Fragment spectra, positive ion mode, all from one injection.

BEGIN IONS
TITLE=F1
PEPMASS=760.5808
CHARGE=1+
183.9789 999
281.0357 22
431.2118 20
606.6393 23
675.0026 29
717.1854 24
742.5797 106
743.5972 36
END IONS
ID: Composition C42H83NO8P+; not identified further. Estimated probability 0.97. Eluted at 32.6 min.

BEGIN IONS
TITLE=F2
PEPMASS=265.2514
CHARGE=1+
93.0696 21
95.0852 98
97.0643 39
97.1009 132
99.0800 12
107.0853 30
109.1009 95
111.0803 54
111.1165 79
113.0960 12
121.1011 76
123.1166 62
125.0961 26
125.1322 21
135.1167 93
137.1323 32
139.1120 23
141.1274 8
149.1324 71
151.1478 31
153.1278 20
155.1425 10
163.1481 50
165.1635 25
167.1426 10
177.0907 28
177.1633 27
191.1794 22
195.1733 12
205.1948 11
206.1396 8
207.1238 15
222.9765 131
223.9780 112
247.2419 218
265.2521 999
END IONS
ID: Composition C18H33O+; not identified further. Class: Fatty Acyls. Estimated probability 1.00. Eluted at 30.5 min.
Peaks: m/z 93.0696 C7H9+; m/z 95.0852 C7H11+; m/z 97.0643 C6H9O+; m/z 97.1009 C7H13+; m/z 99.0800 C6H11O+; m/z 107.0853 C8H11+; m/z 109.1009 C8H13+; m/z 111.0803 C7H11O+; m/z 111.1165 C8H15+; m/z 113.0960 C7H13O+; m/z 121.1011 C9H13+; m/z 123.1166 C9H15+; m/z 125.0961 C8H13O+; m/z 125.1322 C9H17+; m/z 135.1167 C10H15+; m/z 137.1323 C10H17+; m/z 139.1120 C9H15O+; m/z 149.1324 C11H17+; m/z 151.1478 C11H19+; m/z 153.1278 C10H17O+; m/z 155.1425 C10H19O+; m/z 163.1481 C12H19+; m/z 165.1635 C12H21+; m/z 167.1426 C11H19O+ (C7H14 lost); m/z 177.1633 C13H21+ (C5H12O lost); m/z 191.1794 C14H23+ (C4H10O lost); m/z 195.1733 C13H23O+ (C5H10 lost); m/z 205.1948 C15H25+ (C3H8O lost); m/z 247.2419 C18H31+ (H2O lost); m/z 265.2521 precursor

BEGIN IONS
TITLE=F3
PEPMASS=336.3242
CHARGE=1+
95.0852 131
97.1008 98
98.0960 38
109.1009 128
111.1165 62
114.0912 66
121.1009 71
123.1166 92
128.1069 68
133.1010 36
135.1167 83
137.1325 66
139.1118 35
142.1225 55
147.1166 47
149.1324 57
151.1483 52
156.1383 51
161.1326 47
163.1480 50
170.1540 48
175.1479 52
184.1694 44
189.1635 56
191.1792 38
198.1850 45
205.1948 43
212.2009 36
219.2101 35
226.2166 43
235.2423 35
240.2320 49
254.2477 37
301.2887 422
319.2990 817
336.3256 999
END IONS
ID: Composition C22H42NO+; not identified further. Estimated probability 0.99. Eluted at 31.8 min.
Peaks: m/z 95.0852 C7H11+; m/z 97.1008 C7H13+; m/z 98.0960 C6H12N+; m/z 109.1009 C8H13+; m/z 111.1165 C8H15+; m/z 114.0912 C6H12NO+; m/z 121.1009 C9H13+; m/z 123.1166 C9H15+; m/z 128.1069 C7H14NO+; m/z 133.1010 C10H13+; m/z 135.1167 C10H15+; m/z 137.1325 C10H17+; m/z 139.1118 C9H15O+; m/z 142.1225 C8H16NO+; m/z 147.1166 C11H15+; m/z 149.1324 C11H17+; m/z 151.1483 C11H19+; m/z 156.1383 C9H18NO+; m/z 161.1326 C12H17+; m/z 163.1480 C12H19+; m/z 170.1540 C10H20NO+; m/z 175.1479 C13H19+; m/z 184.1694 C11H22NO+; m/z 191.1792 C14H23+; m/z 198.1850 C12H24NO+; m/z 205.1948 C15H25+; m/z 212.2009 C13H26NO+; m/z 219.2101 C16H27+; m/z 226.2166 C14H28NO+; m/z 235.2423 C17H31+; m/z 240.2320 C15H30NO+ (C7H12 lost); m/z 254.2477 C16H32NO+ (C6H10 lost); m/z 301.2887 C22H37+ (H2O + NH3 lost); m/z 319.2990 C22H39O+ (NH3 lost); m/z 336.3256 precursor

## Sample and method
Source: Homo sapiens
Mass spectrometer: LTQ Orbitrap Velos
Preparation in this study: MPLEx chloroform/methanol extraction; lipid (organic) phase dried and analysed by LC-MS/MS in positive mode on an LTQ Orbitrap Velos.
Sample metadata: method: lipidomics, positive mode; treatment: mock infection; material: Calu-3 2B4 cells; time: 12 hours
Study: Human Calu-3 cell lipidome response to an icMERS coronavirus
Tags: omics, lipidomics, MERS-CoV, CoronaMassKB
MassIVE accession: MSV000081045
